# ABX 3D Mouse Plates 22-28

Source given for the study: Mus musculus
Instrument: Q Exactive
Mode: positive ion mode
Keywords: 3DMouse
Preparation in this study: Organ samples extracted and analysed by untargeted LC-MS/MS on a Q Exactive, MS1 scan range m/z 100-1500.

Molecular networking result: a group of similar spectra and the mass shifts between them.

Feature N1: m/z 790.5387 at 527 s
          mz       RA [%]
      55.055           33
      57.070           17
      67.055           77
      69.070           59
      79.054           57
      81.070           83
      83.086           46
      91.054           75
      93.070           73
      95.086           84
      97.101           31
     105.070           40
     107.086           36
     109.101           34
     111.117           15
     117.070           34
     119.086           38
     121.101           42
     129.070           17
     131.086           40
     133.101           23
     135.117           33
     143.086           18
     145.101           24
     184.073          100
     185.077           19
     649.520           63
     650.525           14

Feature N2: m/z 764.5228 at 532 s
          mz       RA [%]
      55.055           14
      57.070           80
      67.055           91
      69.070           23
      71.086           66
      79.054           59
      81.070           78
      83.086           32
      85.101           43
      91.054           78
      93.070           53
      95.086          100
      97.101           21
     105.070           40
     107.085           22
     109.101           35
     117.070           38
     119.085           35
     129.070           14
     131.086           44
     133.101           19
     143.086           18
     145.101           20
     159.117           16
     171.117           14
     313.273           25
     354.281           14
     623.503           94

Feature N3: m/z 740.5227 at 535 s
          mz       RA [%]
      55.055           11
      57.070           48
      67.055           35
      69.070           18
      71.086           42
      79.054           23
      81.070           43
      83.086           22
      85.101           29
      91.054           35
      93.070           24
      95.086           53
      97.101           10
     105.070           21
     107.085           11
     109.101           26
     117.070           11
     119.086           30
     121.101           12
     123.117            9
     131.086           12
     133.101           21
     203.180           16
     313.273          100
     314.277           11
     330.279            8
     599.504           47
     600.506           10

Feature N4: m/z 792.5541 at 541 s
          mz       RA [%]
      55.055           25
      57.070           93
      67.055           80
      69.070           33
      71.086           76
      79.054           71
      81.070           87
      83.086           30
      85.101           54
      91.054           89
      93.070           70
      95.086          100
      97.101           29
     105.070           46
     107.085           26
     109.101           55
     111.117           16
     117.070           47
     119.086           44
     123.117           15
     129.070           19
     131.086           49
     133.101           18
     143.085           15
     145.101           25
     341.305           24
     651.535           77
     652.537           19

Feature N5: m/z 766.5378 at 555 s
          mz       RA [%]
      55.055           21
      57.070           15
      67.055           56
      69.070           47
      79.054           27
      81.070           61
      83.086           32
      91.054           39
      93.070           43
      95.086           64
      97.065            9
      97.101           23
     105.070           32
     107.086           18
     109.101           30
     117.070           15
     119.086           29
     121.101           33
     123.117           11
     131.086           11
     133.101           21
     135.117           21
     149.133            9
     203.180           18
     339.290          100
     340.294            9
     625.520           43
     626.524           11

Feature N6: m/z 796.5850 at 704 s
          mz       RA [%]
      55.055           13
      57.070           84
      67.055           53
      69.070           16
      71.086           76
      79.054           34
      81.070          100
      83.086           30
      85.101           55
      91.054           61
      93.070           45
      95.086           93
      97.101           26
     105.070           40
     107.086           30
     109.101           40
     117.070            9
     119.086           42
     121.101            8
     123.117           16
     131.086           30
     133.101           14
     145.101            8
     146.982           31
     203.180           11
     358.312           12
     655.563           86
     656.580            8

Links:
N5 - N3: 26.015 (+C2H2)
N2 - N3: 24.000 (+C2)
N4 - N2: 28.031 (+C2H4)
N6 - N2: 32.062 (+C2H8)
N1 - N2: 26.016 (+C2H2)

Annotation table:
N3: [M+H]+ of PE 36:4, C41H74NO8P (rule-based lipid annotation).
N5: PE 38:5, C43H76NO8P, [M+H]+; phosphatidylethanolamine by its class-specific fragments.
N2: Lipid: PE 38:6 (C43H74NO8P, [M+H]+).
N4: Assigned ions: 95.086 C7H11+, 91.054 C7H7+, 81.070 C6H9+, 71.086 C5H11+, 67.055 C5H7+, 57.070 C4H9+. Level 3: PE 40:6 | C45H78NO8P | [M+H]+.
N6: Lipid PE 40:4 (C45H82NO8P, [M+H]+); chains and positions are not fixed.
N1: Ion formula C45H77NO8P+; adduct and structure open. Class: Glycerophospholipids.
